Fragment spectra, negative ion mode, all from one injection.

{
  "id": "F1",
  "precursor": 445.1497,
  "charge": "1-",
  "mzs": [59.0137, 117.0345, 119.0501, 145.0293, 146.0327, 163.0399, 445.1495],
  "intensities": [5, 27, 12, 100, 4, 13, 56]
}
Ion C23H25O9-, likely [M-H]- of C23H26O9; structure open. Likely class: Cinnamic acids and derivatives. Energy setting: 27.5.
Peak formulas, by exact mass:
  59.0137 C2H3O2-
  117.0345 C8H5O-
  119.0501 C8H7O-
  145.0293 C9H5O2-
  163.0399 C9H7O3-
  445.1495 precursor
Chance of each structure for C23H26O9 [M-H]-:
  8% Eutigoside a, O=C(C=Cc1ccc(O)cc1)OCC1OC(OCCc2ccc(O)cc2)C(O)C(O)C1O
  8% Osmanthuside A, O=C(C=Cc1ccc(O)cc1)OC1C(CO)OC(OCCc2ccc(O)cc2)C(O)C1O
  84% something else

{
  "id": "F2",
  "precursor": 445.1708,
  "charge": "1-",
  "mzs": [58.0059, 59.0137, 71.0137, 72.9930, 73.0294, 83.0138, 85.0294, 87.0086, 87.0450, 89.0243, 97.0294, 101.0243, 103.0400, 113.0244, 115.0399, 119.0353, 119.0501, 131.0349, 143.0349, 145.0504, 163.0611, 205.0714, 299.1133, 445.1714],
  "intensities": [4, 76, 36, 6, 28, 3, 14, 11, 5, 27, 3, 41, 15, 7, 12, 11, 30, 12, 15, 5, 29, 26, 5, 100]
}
Ion C20H29O11-, likely [M-H]- of C20H30O11; structure open. Energy setting: 27.5.
Peak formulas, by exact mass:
  59.0137 C2H3O2-
  71.0137 C3H3O2-
  72.9930 C2HO3-
  73.0294 C3H5O2-
  83.0138 C4H3O2-
  85.0294 C4H5O2-
  87.0086 C3H3O3-
  87.0450 C4H7O2-
  89.0243 C3H5O3-
  97.0294 C5H5O2-
  101.0243 C4H5O3-
  103.0400 C4H7O3-
  113.0244 C5H5O3-
  115.0399 C5H7O3-
  119.0353 C4H7O4-
  119.0501 C8H7O-
  131.0349 C5H7O4-
  143.0349 C6H7O4-
  145.0504 C6H9O4-
  163.0611 C6H11O5-
  205.0714 C8H13O6-
  445.1714 precursor
Chance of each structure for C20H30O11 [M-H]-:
  44% CC1OC(OCC2OC(OCCc3ccc(O)cc3)C(O)C(O)C2O)C(O)C(O)C1O
  4% crosatoside B, CC1OC(OC2C(OCCc3ccc(O)cc3)OC(CO)C(O)C2O)C(O)C(O)C1O
  52% something else

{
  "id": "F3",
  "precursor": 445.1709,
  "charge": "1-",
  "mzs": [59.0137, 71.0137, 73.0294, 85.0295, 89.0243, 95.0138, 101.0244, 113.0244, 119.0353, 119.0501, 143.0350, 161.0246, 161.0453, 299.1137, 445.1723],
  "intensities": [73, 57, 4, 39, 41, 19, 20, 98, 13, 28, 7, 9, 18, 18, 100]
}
Ion C20H29O11-, likely [M-H]- of C20H30O11; structure open. Likely class: Organooxygen compounds. Energy setting: 27.5.
Peak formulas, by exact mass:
  59.0137 C2H3O2-
  71.0137 C3H3O2-
  73.0294 C3H5O2-
  85.0295 C4H5O2-
  89.0243 C3H5O3-
  95.0138 C5H3O2-
  101.0244 C4H5O3-
  113.0244 C5H5O3-
  119.0353 C4H7O4-
  119.0501 C8H7O-
  143.0350 C6H7O4-
  161.0246 C9H5O3-
  161.0453 C6H9O5-
  299.1137 C14H19O7-
  445.1723 precursor

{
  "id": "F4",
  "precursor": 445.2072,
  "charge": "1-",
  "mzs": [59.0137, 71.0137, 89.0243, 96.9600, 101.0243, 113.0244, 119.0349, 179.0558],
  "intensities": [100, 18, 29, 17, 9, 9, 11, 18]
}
Ion C21H33O10-, likely [M-H]- of C21H34O10; structure open. Likely class: Prenol lipids. Energy setting: 27.5.
Peak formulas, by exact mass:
  59.0137 C2H3O2-
  71.0137 C3H3O2-
  89.0243 C3H5O3-
  101.0243 C4H5O3-
  113.0244 C5H5O3-
  119.0349 C4H7O4-
  179.0558 C6H11O6-
Chance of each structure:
  5% CC(C=CC1(O)C(C)(C)CC(OC2OC(CO)C(O)C(O)C2O)CC1(C)O)=CC(=O)O as [M-H]-
  4% CC(=O)C=CC=C1C(C)(C)CC(OC2OC(CO)C(O)C(O)C2O)CC1(C)O as [M+HCOO]-
  3% CC(=CCC(COC1OC(CO)C(O)C(O)C1O)C(C)C(=O)O)CC1CC(C)C(=O)O1 as [M-H]-
  88% something else

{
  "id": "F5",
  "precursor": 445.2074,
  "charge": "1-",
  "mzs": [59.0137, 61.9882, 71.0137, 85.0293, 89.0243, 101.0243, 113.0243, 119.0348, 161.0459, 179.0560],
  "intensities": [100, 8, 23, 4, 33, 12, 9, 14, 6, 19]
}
Ion C21H33O10-, likely [M-H]- of C21H34O10; structure open. Likely class: Prenol lipids. Energy setting: 27.5.
Peak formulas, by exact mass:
  59.0137 C2H3O2-
  71.0137 C3H3O2-
  85.0293 C4H5O2-
  89.0243 C3H5O3-
  101.0243 C4H5O3-
  113.0243 C5H5O3-
  119.0348 C4H7O4-
  161.0459 C6H9O5-
  179.0560 C6H11O6-
Chance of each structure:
  5% CC(C=CC1(O)C(C)(C)CC(OC2OC(CO)C(O)C(O)C2O)CC1(C)O)=CC(=O)O as [M-H]-
  4% CC(=O)C=CC=C1C(C)(C)CC(OC2OC(CO)C(O)C(O)C2O)CC1(C)O as [M+HCOO]-
  3% CC(=CCC(COC1OC(CO)C(O)C(O)C1O)C(C)C(=O)O)CC1CC(C)C(=O)O1 as [M-H]-
  88% something else

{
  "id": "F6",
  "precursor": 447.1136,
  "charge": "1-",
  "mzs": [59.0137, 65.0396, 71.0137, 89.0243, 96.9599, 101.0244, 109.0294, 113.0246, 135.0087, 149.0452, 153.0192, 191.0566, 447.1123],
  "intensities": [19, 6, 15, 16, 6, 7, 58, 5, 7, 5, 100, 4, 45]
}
Ion C18H23O13-, likely [M-H]- of C18H24O13; structure open. Energy setting: 27.5.
Peak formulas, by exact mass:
  59.0137 C2H3O2-
  65.0396 C5H5-
  71.0137 C3H3O2-
  89.0243 C3H5O3-
  101.0244 C4H5O3-
  109.0294 C6H5O2-
  113.0246 C5H5O3-
  149.0452 C5H9O5-
  153.0192 C7H5O4-
  191.0566 C7H11O6-
  447.1123 precursor

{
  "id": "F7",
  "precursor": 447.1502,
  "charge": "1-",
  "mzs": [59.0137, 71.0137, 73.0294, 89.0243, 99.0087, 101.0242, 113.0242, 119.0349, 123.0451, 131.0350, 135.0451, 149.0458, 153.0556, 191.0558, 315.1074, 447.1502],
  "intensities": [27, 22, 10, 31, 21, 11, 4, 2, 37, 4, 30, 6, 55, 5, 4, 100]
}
Ion C19H27O12-, likely [M-H]- of C19H28O12; structure open. Energy setting: 27.5.
Peak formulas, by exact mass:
  59.0137 C2H3O2-
  71.0137 C3H3O2-
  73.0294 C3H5O2-
  89.0243 C3H5O3-
  99.0087 C4H3O3-
  101.0242 C4H5O3-
  113.0242 C5H5O3-
  119.0349 C4H7O4-
  123.0451 C7H7O2-
  131.0350 C5H7O4-
  135.0451 C8H7O2-
  149.0458 C5H9O5-
  153.0556 C8H9O3-
  191.0558 C7H11O6-
  447.1502 precursor
Chance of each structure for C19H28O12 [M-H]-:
  8% OCCc1ccc(OC2OC(COC3OCC(O)(CO)C3O)C(O)C(O)C2O)c(O)c1 (in silico)
  6% OCCc1ccc(O)c(OC2OC(COC3OCC(O)(CO)C3O)C(O)C(O)C2O)c1
  86% something else

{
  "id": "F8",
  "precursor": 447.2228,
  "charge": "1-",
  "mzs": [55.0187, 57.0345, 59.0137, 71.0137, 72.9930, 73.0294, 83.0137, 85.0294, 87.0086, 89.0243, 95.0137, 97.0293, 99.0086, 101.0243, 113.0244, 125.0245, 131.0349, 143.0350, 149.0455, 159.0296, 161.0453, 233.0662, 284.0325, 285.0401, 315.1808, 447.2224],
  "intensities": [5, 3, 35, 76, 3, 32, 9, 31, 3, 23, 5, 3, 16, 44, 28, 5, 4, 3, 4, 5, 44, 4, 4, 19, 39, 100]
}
Ion C21H35O10-, likely [M-H]- of C21H36O10; structure open. Likely class: Prenol lipids. Energy setting: 27.5.
Peak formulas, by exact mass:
  55.0187 C3H3O-
  57.0345 C3H5O-
  59.0137 C2H3O2-
  71.0137 C3H3O2-
  72.9930 C2HO3-
  73.0294 C3H5O2-
  83.0137 C4H3O2-
  85.0294 C4H5O2-
  87.0086 C3H3O3-
  89.0243 C3H5O3-
  95.0137 C5H3O2-
  97.0293 C5H5O2-
  99.0086 C4H3O3-
  101.0243 C4H5O3-
  113.0244 C5H5O3-
  125.0245 C6H5O3-
  131.0349 C5H7O4-
  143.0350 C6H7O4-
  149.0455 C5H9O5-
  159.0296 C6H7O5-
  161.0453 C6H9O5-
  447.2224 precursor

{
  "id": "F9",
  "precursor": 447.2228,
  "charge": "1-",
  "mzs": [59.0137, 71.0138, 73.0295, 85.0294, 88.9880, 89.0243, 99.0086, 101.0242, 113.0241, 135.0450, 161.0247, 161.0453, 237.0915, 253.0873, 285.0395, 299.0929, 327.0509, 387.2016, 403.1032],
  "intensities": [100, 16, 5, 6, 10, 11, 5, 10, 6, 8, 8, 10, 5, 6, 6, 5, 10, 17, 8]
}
Composition C21H35O10-; not identified further. Likely class: Prenol lipids. Energy setting: 27.5.
Peak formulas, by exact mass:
  59.0137 C2H3O2-
  71.0138 C3H3O2-
  73.0295 C3H5O2-
  85.0294 C4H5O2-
  88.9880 C2HO4-
  89.0243 C3H5O3-
  99.0086 C4H3O3-
  101.0242 C4H5O3-
  113.0241 C5H5O3-
  135.0450 C8H7O2-
  161.0247 C9H5O3-
  161.0453 C6H9O5-

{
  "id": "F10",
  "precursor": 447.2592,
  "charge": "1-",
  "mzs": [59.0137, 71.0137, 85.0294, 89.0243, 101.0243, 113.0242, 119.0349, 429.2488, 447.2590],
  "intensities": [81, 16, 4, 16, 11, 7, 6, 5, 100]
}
Ion C22H39O9-, likely [M-H]- of C22H40O9; structure open. Energy setting: 27.5.
Peak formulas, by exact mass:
  59.0137 C2H3O2-
  71.0137 C3H3O2-
  85.0294 C4H5O2-
  89.0243 C3H5O3-
  101.0243 C4H5O3-
  113.0242 C5H5O3-
  119.0349 C4H7O4-
  447.2590 precursor

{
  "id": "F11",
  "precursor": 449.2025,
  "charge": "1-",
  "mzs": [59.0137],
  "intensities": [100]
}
Composition C20H33O11-; not identified further. Energy setting: 27.5.
Peak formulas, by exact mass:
  59.0137 C2H3O2-

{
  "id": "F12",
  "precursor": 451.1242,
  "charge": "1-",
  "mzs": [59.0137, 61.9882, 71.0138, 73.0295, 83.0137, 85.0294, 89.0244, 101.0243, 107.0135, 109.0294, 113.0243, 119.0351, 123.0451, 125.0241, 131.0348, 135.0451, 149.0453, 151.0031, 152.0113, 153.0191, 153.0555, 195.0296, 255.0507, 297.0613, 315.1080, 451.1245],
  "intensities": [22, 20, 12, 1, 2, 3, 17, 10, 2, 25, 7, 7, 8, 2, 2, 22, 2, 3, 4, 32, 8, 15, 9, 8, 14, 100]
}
Composition C21H23O11-; not identified further. Energy setting: 27.5.
Peak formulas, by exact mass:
  59.0137 C2H3O2-
  71.0138 C3H3O2-
  73.0295 C3H5O2-
  83.0137 C4H3O2-
  85.0294 C4H5O2-
  89.0244 C3H5O3-
  101.0243 C4H5O3-
  109.0294 C6H5O2-
  113.0243 C5H5O3-
  119.0351 C4H7O4-
  123.0451 C7H7O2-
  125.0241 C6H5O3-
  131.0348 C5H7O4-
  135.0451 C8H7O2-
  149.0453 C5H9O5-
  152.0113 C7H4O4-•
  153.0191 C7H5O4-
  153.0555 C8H9O3-
  195.0296 C9H7O5-
  255.0507 C11H11O7-
  297.0613 C13H13O8-
  451.1245 precursor

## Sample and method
Species named by the depositors: Osmanthus fragrans
Mass spectrometer: Q Exactive
Dataset: Reference metabolome of Osmanthus fragrans, several tissues, redundant spectra removed
